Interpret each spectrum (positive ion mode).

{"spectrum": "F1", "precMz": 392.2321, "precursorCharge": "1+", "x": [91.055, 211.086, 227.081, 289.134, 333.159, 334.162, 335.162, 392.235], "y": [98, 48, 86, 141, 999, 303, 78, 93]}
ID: The ion is C24H30N3O2+. RT = 344 s.
Chance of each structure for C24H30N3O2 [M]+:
  0.30 CCN(Cc1ccccc1)c1ccc(C=C(C#N)C(=O)OCC[N+](C)(C)C)cc1
  0.70 other
Assigned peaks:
  m/z 392.235 C24H30N3O2+ precursor
  m/z 333.159 C21H21N2O2+ (C3H9N lost)
  m/z 289.134 C19H17N2O+ (C5H13NO lost)
  m/z 227.081 C13H11N2O2+ (C11H19N lost)
  m/z 211.086 C13H11N2O+ (C11H19NO lost)
  m/z 91.055 C7H7+

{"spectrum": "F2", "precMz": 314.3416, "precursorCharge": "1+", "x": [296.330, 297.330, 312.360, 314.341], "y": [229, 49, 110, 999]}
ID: The ion is C20H44NO+. RT = 510 s.
Chance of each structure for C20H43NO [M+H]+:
  0.15 Paecilaminol, CCC(C)CC(C)CCCCCCCCCCC(O)C(C)N
  0.85 other
Assigned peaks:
  m/z 314.341 C20H44NO+ precursor
  m/z 296.330 C20H42N+ (H2O lost)

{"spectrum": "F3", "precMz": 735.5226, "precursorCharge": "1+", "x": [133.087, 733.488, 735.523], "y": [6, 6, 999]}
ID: C37H76NaO12+; most likely C37H76O12 as [M+Na]+. No structure assigned. Class: Organooxygen compounds. Another ion of the same compound would help confirm this. RT = 587 s.
Assigned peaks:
  m/z 735.523 C37H76NaO12+ precursor
  m/z 133.087 C6H13O3+

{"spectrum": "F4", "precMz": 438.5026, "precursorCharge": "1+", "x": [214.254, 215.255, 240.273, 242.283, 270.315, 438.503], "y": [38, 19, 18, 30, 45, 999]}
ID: The ion is C30H64N+. RT = 633 s.
Chance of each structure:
  0.37 dodecyl-hexadecyl-dimethylazanium, CCCCCCCCCCCCCCCC[N+](C)(C)CCCCCCCCCCCC as [M]+
  0.08 Dimethyl-ditetradecylammonium, CCCCCCCCCCCCCC[N+](C)(C)CCCCCCCCCCCCCC as [M]+
  0.03 14-methyl-N-tetradecylpentadecan-1-amine, CCCCCCCCCCCCCCNCCCCCCCCCCCCCC(C)C as [M+H]+
  0.52 other
Assigned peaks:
  m/z 438.503 C30H64N+ precursor
  m/z 270.315 C18H40N+ (C12H24 lost)
  m/z 242.283 C16H36N+ (C14H28 lost)
  m/z 214.254 C14H32N+

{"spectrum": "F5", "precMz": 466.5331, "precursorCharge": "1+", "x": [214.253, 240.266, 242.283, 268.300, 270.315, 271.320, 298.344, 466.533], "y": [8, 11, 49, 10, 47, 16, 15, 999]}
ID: The ion is C32H68N+. Class: Organonitrogen compounds. RT = 660 s.
Assigned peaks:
  m/z 466.533 C32H68N+ precursor
  m/z 298.344 C20H44N+ (C12H24 lost)
  m/z 270.315 C18H40N+ (C14H28 lost)
  m/z 268.300 C18H38N+ (C14H30 lost)
  m/z 242.283 C16H36N+
  m/z 214.253 C14H32N+

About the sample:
Study organism: Homo sapiens
Acquired on: maXis
Sample: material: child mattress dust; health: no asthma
Title: Mattress Dust
MassIVE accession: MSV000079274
